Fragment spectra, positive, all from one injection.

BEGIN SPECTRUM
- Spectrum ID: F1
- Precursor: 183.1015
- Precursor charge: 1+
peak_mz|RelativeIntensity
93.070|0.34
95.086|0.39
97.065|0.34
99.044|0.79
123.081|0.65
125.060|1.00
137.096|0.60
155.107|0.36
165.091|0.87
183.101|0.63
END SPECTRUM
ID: Composition C10H15O3+; not identified further. Eluted at 1.5 min.
Peak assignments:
- 93.070: C7H9+ loss of C3H6O3
- 95.086: C7H11+ loss of C3H4O3
- 97.065: C6H9O+ loss of C4H6O2
- 99.044: C5H7O2+ loss of C5H8O
- 123.081: C8H11O+ loss of C2H4O2
- 125.060: C7H9O2+ loss of C3H6O
- 137.096: C9H13O+ loss of CH2O2
- 155.107: C9H15O2+ loss of CO
- 165.091: C10H13O2+ loss of H2O
- 183.101: precursor

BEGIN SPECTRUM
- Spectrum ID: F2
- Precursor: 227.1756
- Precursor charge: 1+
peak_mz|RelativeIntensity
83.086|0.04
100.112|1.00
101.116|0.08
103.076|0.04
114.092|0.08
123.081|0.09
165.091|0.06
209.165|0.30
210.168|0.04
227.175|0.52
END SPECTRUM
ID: Composition C12H23N2O2+; not identified further. Eluted at 1.3 min.
Peak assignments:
- 83.086: C6H11+
- 100.112: C6H14N+
- 114.092: C6H12NO+
- 123.081: C8H11O+
- 209.165: C12H21N2O+ loss of H2O
- 227.175: precursor

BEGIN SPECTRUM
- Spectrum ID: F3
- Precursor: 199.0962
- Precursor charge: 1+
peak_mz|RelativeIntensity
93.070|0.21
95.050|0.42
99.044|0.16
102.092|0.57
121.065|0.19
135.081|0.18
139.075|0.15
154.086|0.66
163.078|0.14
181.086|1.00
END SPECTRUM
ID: C10H15O4+; most likely C10H14O4 as [M+H]+. No structure assigned. Eluted at 1.3 min.
Peak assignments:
- 93.070: C7H9+
- 95.050: C6H7O+
- 99.044: C5H7O2+
- 121.065: C8H9O+ loss of C2H6O3
- 135.081: C9H11O+ loss of CH2O2 + H2O
- 139.075: C8H11O2+ loss of C2H4O2
- 181.086: C10H13O3+ loss of H2O

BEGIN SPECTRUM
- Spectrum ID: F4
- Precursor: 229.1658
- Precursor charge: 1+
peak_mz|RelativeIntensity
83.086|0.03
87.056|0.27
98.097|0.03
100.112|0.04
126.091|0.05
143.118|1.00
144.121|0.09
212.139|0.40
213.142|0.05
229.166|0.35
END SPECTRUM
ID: Composition C10H21N4O2+; not identified further. Eluted at 1.5 min.
Peak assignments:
- 87.056: C3H7N2O+
- 100.112: C6H14N+
- 126.091: C7H12NO+
- 143.118: C7H15N2O+ loss of C3H6N2O
- 212.139: C10H18N3O2+ loss of NH3
- 229.166: precursor

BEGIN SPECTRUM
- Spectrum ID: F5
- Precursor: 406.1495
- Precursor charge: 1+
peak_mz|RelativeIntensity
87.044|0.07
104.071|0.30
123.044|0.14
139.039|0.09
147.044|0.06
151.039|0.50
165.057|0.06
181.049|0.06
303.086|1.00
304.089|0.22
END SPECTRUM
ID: C20H24NO8+; most likely C20H23NO8 as [M+H]+. No structure assigned. Likely class: Flavonoids. Eluted at 1.5 min.
Peak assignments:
- 87.044: C4H7O2+
- 104.071: C4H10NO2+
- 123.044: C7H7O2+
- 139.039: C7H7O3+
- 147.044: C9H7O2+
- 151.039: C8H7O3+
- 181.049: C9H9O4+
- 303.086: C16H15O6+
Candidates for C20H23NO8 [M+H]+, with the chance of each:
- O=C(O)CCCNCc1c(O)cc(O)c2c1OC(c1ccc(O)c(O)c1)C(O)C2 (in silico), p=0.20
- something else, p=0.80

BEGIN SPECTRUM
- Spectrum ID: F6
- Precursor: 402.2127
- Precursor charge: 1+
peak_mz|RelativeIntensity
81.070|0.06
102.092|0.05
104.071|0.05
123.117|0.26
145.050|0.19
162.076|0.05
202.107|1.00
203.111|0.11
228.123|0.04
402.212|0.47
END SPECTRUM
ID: C19H32NO8+; most likely C19H31NO8 as [M+H]+. No structure assigned. Likely class: Carboxylic acids and derivatives. Eluted at 1.7 min.
Peak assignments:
- 81.070: C6H9+
- 102.092: C5H12NO+
- 104.071: C4H10NO2+
- 123.117: C9H15+
- 145.050: C6H9O4+
- 162.076: C6H12NO4+
- 202.107: C9H16NO4+
- 228.123: C11H18NO4+
- 402.212: precursor
Candidates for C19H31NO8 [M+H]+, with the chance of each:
- CC1(C)CC(OC(=O)CCC(=O)O)CC(C)(C)N1CCOC(=O)CCC(=O)O (in silico), p=0.22
- something else, p=0.78

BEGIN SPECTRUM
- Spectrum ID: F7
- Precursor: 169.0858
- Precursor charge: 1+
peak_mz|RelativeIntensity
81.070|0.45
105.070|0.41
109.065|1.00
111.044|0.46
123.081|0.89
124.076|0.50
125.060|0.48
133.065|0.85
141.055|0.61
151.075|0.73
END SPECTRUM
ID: Composition C9H13O3+; not identified further. Eluted at 1.3 min.
Peak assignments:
- 81.070: C6H9+ loss of C3H4O3
- 105.070: C8H9+ loss of CH2O2 + H2O
- 109.065: C7H9O+ loss of C2H4O2
- 111.044: C6H7O2+ loss of C3H6O
- 123.081: C8H11O+ loss of CH2O2
- 125.060: C7H9O2+ loss of C2H4O
- 133.065: C9H9O+ loss of 2 H2O
- 141.055: C7H9O3+ loss of C2H4
- 151.075: C9H11O2+ loss of H2O

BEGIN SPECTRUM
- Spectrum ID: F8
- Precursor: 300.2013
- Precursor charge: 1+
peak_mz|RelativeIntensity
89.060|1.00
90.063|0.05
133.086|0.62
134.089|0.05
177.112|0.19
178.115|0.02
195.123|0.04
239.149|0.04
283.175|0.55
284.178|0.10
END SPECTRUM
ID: Hexaethylene glycol, OCCOCCOCCOCCOCCOCCO; C12H26O7, [M+NH4]+. No standard was run. Likely class: Organooxygen compounds. Eluted at 1.6 min.
Peak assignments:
- 89.060: C4H9O2+ (piece *CCOCCO)
- 283.175: C12H27O7+ loss of NH3
Candidates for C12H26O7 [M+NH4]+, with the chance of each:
- Hexaethylene glycol, OCCOCCOCCOCCOCCOCCO, p=0.94
- something else, p=0.06

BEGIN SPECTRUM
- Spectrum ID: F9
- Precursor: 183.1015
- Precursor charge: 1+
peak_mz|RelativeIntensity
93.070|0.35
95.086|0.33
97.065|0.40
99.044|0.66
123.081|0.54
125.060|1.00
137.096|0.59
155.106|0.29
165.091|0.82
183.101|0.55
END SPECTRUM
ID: Composition C10H15O3+; not identified further. Eluted at 1.5 min.
Peak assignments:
- 93.070: C7H9+ loss of C3H6O3
- 95.086: C7H11+ loss of C3H4O3
- 97.065: C6H9O+ loss of C4H6O2
- 99.044: C5H7O2+ loss of C5H8O
- 123.081: C8H11O+ loss of C2H4O2
- 125.060: C7H9O2+ loss of C3H6O
- 137.096: C9H13O+ loss of CH2O2
- 155.106: C9H15O2+ loss of CO
- 165.091: C10H13O2+ loss of H2O
- 183.101: precursor

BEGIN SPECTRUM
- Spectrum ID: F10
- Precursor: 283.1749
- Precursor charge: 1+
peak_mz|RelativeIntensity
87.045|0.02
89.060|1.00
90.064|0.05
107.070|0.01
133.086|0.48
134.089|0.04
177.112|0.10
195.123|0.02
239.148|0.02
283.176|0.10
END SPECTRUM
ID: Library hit: Hexaethylene glycol; C12H26O7; [M+H]+; OCCOCCOCCOCCOCCOCCO. Co-elutes with F8, which gives this ion as a fragment: possibly formed in the source. Eluted at 1.6 min.
Peak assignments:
- 87.045: C4H7O2+
- 89.060: C4H9O2+ (piece *CCOCCO)
- 195.123: C8H19O5+ (piece *OCCOCCOCCOCCO)
- 239.148: C10H23O6+ loss of C2H4O
- 283.176: precursor

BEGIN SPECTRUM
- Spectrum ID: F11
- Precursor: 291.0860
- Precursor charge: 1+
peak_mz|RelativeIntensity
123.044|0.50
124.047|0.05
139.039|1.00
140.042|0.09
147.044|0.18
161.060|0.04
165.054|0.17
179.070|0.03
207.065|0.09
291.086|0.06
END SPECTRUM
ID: Neutral formula C15H14O6 ([M+H]+); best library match epicatechin, SMILES Oc1cc(O)c2c(c1)OC(c1ccc(O)c(O)c1)C(O)C2. Could also be 3`,4,4`,5,7-Pentahydroxyflavan (Oc1cc(O)c2c(c1)OC(c1ccc(O)c(O)c1)CC2O). (Phenylpropanoids and polyketides / Flavonoids). Eluted at 1.8 min.
Peak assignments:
- 123.044: C7H7O2+
- 139.039: C7H7O3+
- 147.044: C9H7O2+
- 161.060: C10H9O2+
- 165.054: C9H9O3+
- 179.070: C10H11O3+
- 207.065: C11H11O4+ loss of C4H4O2
- 291.086: precursor

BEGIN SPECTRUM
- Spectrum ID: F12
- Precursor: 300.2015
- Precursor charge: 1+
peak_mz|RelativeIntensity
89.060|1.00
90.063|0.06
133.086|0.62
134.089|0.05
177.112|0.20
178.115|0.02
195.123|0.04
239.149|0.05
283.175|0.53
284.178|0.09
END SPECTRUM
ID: Hexaethylene glycol, OCCOCCOCCOCCOCCOCCO; C12H26O7, [M+NH4]+. No standard was run. Likely class: Organooxygen compounds. Eluted at 1.5 min.
Peak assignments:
- 89.060: C4H9O2+ (piece *CCOCCO)
- 239.149: C10H23O6+ (piece *OCCOCCOCCOCCOCCO)
- 283.175: C12H27O7+ loss of NH3
Candidates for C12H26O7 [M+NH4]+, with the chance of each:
- Hexaethylene glycol, OCCOCCOCCOCCOCCOCCO, p=0.94
- something else, p=0.06

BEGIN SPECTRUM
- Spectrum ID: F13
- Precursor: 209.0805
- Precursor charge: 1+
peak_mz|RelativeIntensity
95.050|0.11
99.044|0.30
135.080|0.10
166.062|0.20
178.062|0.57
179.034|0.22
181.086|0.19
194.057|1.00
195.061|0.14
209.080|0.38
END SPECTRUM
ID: Composition C11H13O4+; not identified further. Eluted at 1.8 min.
Peak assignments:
- 95.050: C6H7O+
- 99.044: C5H7O2+
- 135.080: C9H11O+ loss of C2H2O3
- 166.062: C9H10O3+•
- 178.062: C10H10O3+•
- 179.034: C9H7O4+ loss of C2H6
- 181.086: C10H13O3+ loss of CO
- 194.057: C10H10O4+•
- 209.080: precursor

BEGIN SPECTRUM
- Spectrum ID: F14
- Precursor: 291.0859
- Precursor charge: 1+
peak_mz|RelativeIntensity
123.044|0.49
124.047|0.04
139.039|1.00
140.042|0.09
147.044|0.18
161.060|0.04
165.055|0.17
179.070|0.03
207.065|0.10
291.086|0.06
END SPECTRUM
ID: Neutral formula C15H14O6 ([M+H]+); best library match epicatechin, SMILES c12cc(O)cc(O)c1CC(O)C(c1ccc(O)c(O)c1)O2. Ambiguous: 3`,4,4`,5,7-Pentahydroxyflavan (Oc1cc(O)c2c(c1)OC(c1ccc(O)c(O)c1)CC2O) fits too. Class: Phenylpropanoids and polyketides / Flavonoids. Eluted at 1.7 min.
Peak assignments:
- 123.044: C7H7O2+
- 139.039: C7H7O3+
- 147.044: C9H7O2+
- 161.060: C10H9O2+
- 165.055: C9H9O3+
- 179.070: C10H11O3+
- 207.065: C11H11O4+ loss of C4H4O2
- 291.086: precursor

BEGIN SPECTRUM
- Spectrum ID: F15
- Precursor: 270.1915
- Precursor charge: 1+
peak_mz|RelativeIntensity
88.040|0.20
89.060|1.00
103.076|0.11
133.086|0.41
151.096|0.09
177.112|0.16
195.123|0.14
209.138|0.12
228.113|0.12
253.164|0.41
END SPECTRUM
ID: C11H28NO6+; most likely C11H24O6 as [M+NH4]+. No structure assigned. Likely class: Organooxygen compounds. Eluted at 1.7 min.
Peak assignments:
- 89.060: C4H9O2+
- 103.076: C5H11O2+
- 151.096: C6H15O4+
- 195.123: C8H19O5+ loss of C3H9NO
- 209.138: C9H21O5+ loss of C2H7NO
- 253.164: C11H25O6+ loss of NH3
Candidates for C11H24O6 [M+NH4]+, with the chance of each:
- CC(CO)OCCOCCOCCOCCO (in silico), p=0.10
- CC(O)COCCOCCOCCOCCO, p=0.10
- 2,5,8,11,14-Pentaoxahexadecan-16-ol, COCCOCCOCCOCCOCCO, p=0.07
- something else, p=0.73

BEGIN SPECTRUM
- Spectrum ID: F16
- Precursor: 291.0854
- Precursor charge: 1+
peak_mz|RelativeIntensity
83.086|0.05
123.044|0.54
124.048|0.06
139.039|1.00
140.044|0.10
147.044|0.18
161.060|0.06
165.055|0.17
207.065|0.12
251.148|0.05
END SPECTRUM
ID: epicatechin, C15H14O6, [M+H]+, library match (level 2). SMILES Oc1cc(O)c2c(c1)OC(c1ccc(O)c(O)c1)C(O)C2 Ambiguous: 3`,4,4`,5,7-Pentahydroxyflavan (Oc1cc(O)c2c(c1)OC(c1ccc(O)c(O)c1)CC2O) fits too. (Flavonoids). Eluted at 1.5 min.
Peak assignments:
- 123.044: C7H7O2+
- 139.039: C7H7O3+
- 147.044: C9H7O2+
- 161.060: C10H9O2+
- 165.055: C9H9O3+
- 207.065: C11H11O4+ loss of C4H4O2

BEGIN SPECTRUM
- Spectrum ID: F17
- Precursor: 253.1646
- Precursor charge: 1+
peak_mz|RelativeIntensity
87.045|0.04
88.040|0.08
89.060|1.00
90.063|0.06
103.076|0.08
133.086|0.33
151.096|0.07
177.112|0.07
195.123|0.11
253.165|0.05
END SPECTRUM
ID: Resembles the [M+H]+ spectrum of Tetraethyleneglycol monobutyl ether (CCCCOCCOCCOCCOCCO, m/z 251.1853); the precursor differs by +O -CH2. Ion C11H25O6+, neutral C11H24O6. The link is tentative. Co-elutes with F15, which gives this ion as a fragment: possibly formed in the source. Eluted at 1.6 min.
Peak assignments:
- 87.045: C4H7O2+
- 89.060: C4H9O2+
- 103.076: C5H11O2+
- 151.096: C6H15O4+
- 195.123: C8H19O5+ loss of C3H6O
- 253.165: precursor

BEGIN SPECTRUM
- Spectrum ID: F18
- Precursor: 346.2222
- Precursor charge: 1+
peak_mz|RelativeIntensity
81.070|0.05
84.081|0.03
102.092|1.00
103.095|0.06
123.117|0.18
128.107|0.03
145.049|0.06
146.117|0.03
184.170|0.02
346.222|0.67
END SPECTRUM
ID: C17H32NO6+; most likely C17H31NO6 as [M+H]+. No structure assigned. Eluted at 1.3 min.
Peak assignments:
- 81.070: C6H9+
- 102.092: C5H12NO+
- 123.117: C9H15+
- 145.049: C6H9O4+
- 346.222: precursor
Candidates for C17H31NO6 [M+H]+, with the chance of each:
- CC1(C)CC(OC(=O)CCC(=O)OCCO)CC(C)(C)N1CCO (in silico), p=0.16
- CC1(C)CC(OCCOC(=O)CCC(=O)O)CC(C)(C)N1CCO (in silico), p=0.05
- something else, p=0.79

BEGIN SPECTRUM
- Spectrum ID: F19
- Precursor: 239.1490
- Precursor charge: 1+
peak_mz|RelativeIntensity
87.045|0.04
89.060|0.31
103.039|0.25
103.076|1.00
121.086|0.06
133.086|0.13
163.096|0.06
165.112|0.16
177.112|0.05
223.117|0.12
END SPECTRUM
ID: C10H23O6+; most likely C10H22O6 as [M+H]+. No structure assigned. Eluted at 1.5 min.
Peak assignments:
- 89.060: C4H9O2+
- 103.039: C4H7O3+
- 103.076: C5H11O2+
- 121.086: C5H13O3+
- 163.096: C7H15O4+ loss of C3H8O2
- 165.112: C7H17O4+ loss of C3H6O2

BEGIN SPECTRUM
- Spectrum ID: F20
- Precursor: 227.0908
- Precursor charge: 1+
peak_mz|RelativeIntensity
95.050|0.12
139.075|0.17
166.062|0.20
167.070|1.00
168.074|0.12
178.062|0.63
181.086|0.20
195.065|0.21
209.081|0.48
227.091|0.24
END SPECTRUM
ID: Composition C11H15O5+; not identified further. Eluted at 1.8 min.
Peak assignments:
- 95.050: C6H7O+
- 139.075: C8H11O2+ loss of C3H4O3
- 166.062: C9H10O3+•
- 167.070: C9H11O3+ loss of C2H4O2
- 178.062: C10H10O3+•
- 181.086: C10H13O3+ loss of CH2O2
- 195.065: C10H11O4+ loss of CH4O
- 209.081: C11H13O4+ loss of H2O
- 227.091: precursor

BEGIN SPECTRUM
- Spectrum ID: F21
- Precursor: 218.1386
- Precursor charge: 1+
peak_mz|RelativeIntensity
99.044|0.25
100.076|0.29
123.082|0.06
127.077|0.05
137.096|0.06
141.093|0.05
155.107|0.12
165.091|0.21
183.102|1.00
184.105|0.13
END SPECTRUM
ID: Composition C10H20NO4+; not identified further. Eluted at 1.4 min.
Peak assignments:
- 99.044: C5H7O2+
- 137.096: C9H13O+ loss of CH7NO3
- 155.107: C9H15O2+ loss of CH5NO2
- 165.091: C10H13O2+ loss of 2 H2O + NH3
- 183.102: C10H15O3+ loss of H2O + NH3

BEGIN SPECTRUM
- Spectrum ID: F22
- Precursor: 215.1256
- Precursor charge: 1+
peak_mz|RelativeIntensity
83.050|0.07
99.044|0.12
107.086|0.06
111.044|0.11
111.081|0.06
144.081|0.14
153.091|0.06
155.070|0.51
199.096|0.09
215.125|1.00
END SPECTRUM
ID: Composition C7H15N6O2+; not identified further. May be an in-source fragment. Eluted at 1.8 min.
Peak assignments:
- 155.070: C6H9N3O2+•
- 215.125: precursor

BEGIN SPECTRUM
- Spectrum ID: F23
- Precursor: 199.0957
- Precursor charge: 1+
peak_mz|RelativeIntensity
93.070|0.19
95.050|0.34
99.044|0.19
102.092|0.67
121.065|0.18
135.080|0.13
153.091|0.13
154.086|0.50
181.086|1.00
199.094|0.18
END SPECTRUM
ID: C10H15O4+; most likely C10H14O4 as [M+H]+. No structure assigned. Eluted at 1.4 min.
Peak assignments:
- 93.070: C7H9+
- 95.050: C6H7O+
- 99.044: C5H7O2+
- 121.065: C8H9O+ loss of C2H6O3
- 135.080: C9H11O+ loss of CH2O2 + H2O
- 153.091: C9H13O2+ loss of CH2O2
- 181.086: C10H13O3+ loss of H2O

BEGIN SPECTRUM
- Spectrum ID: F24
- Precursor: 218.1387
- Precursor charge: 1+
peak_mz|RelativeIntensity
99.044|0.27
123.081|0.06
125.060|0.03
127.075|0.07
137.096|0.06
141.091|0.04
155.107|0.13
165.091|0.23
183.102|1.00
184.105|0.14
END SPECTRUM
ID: C10H20NO4+; most likely C10H16O4 as [M+NH4]+. No structure assigned. Eluted at 1.5 min.
Peak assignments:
- 99.044: C5H7O2+
- 123.081: C8H11O+ loss of C2H9NO3
- 127.075: C7H11O2+ loss of C3H9NO2
- 137.096: C9H13O+ loss of CH7NO3
- 141.091: C8H13O2+ loss of C2H7NO2
- 155.107: C9H15O2+ loss of CH5NO2
- 165.091: C10H13O2+ loss of 2 H2O + NH3
- 183.102: C10H15O3+ loss of H2O + NH3
Candidates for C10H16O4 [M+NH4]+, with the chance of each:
- 6,9-dioxo-decanoic acid, CC(=O)CCC(=O)CCCCC(=O)O, p=0.18
- something else, p=0.82

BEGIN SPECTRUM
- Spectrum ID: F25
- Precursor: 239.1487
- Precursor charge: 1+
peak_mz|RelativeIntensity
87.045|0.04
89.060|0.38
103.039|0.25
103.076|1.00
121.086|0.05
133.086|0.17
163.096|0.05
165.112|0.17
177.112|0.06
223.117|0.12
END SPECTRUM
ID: C10H23O6+; most likely C10H22O6 as [M+H]+. No structure assigned. Eluted at 1.4 min.
Peak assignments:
- 89.060: C4H9O2+
- 103.039: C4H7O3+
- 103.076: C5H11O2+
- 121.086: C5H13O3+
- 163.096: C7H15O4+ loss of C3H8O2
- 165.112: C7H17O4+ loss of C3H6O2

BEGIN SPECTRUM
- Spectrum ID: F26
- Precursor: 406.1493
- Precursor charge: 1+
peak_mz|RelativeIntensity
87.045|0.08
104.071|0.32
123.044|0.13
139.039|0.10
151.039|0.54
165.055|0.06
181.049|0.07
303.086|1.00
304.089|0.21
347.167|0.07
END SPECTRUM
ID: C20H24NO8+; most likely C20H23NO8 as [M+H]+. No structure assigned. Likely class: Flavonoids. Eluted at 1.7 min.
Peak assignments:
- 87.045: C4H7O2+
- 104.071: C4H10NO2+
- 123.044: C7H7O2+
- 139.039: C7H7O3+
- 151.039: C8H7O3+
- 165.055: C9H9O3+
- 181.049: C9H9O4+
- 303.086: C16H15O6+
Candidates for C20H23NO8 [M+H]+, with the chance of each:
- O=C(O)CCCNCc1c(O)cc(O)c2c1OC(c1ccc(O)c(O)c1)C(O)C2 (in silico), p=0.20
- something else, p=0.80

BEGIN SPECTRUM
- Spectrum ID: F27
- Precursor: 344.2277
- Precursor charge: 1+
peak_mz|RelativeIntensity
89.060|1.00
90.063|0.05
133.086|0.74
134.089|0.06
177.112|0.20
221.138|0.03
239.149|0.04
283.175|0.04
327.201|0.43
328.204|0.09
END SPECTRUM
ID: heptaethylene glycol, OCCOCCOCCOCCOCCOCCOCCO; C14H30O8, [M+NH4]+. No standard was run. Likely class: Organooxygen compounds. Eluted at 1.8 min.
Peak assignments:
- 89.060: C4H9O2+ (piece *CCOCCO)
- 327.201: C14H31O8+ loss of NH3
Candidates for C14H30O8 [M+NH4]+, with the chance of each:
- heptaethylene glycol, OCCOCCOCCOCCOCCOCCOCCO, p=0.96
- something else, p=0.04

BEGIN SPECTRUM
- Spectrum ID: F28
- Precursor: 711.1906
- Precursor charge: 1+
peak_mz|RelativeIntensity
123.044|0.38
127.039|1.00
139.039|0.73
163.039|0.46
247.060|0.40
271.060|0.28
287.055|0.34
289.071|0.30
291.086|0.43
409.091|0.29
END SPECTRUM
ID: C35H35O16+; most likely C35H34O16 as [M+H]+. No structure assigned. Likely class: Flavonoids. Eluted at 1.7 min.
Peak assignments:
- 123.044: C7H7O2+
- 127.039: C6H7O3+
- 139.039: C7H7O3+
- 163.039: C9H7O3+
- 247.060: C13H11O5+
- 287.055: C15H11O6+
- 289.071: C15H13O6+
- 409.091: C22H17O8+
Candidates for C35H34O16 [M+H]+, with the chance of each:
- Oc1cc(O)c2c(c1)OC(c1ccc(O)c(O)c1)C(OC1OCC(O)C(O)C1O)C2c1c(O)cc(O)c2c1OC(c1ccc(O)c(O)c1)C(O)C2 (in silico), p=0.16
- Oc1cc(O)c2c(c1)OC(c1ccc(O)c(O)c1)C(O)C2c1c(OC2OCC(O)C(O)C2O)cc(O)c2c1OC(c1ccc(O)c(O)c1)C(O)C2, p=0.06
- something else, p=0.78

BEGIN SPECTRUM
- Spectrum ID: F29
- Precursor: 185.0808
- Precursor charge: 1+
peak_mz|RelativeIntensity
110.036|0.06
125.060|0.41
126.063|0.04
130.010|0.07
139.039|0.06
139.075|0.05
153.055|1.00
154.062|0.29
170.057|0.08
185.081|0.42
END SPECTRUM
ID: C9H12O4, [M+H]+: 3,4,5-Trimethoxyphenol or an isomer (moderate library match). COc1c(OC)cc(O)cc1OC. (Phenols). Eluted at 1.7 min.
Peak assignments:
- 125.060: C7H9O2+ loss of C2H4O2
- 139.039: C7H7O3+ loss of C2H6O
- 153.055: C8H9O3+ loss of CH4O
- 154.062: C8H10O3+•
- 185.081: precursor

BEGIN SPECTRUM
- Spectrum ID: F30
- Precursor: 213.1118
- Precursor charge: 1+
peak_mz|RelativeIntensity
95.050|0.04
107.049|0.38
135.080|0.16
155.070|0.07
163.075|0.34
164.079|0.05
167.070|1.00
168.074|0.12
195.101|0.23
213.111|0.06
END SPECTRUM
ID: Composition C11H17O4+; not identified further. Likely class: Phenols. Eluted at 1.8 min.
Peak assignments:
- 95.050: C6H7O+
- 107.049: C7H7O+
- 135.080: C9H11O+ loss of C2H6O3
- 155.070: C8H11O3+ loss of C3H6O
- 163.075: C10H11O2+ loss of CH6O2
- 167.070: C9H11O3+ loss of C2H6O
- 195.101: C11H15O3+ loss of H2O
- 213.111: precursor

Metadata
Listed for the study as a whole: Homo sapiens, environmental samples
Instrument: Orbitrap (Q-Exactive)
Study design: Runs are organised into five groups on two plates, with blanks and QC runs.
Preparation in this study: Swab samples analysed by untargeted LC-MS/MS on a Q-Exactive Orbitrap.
Material: swab
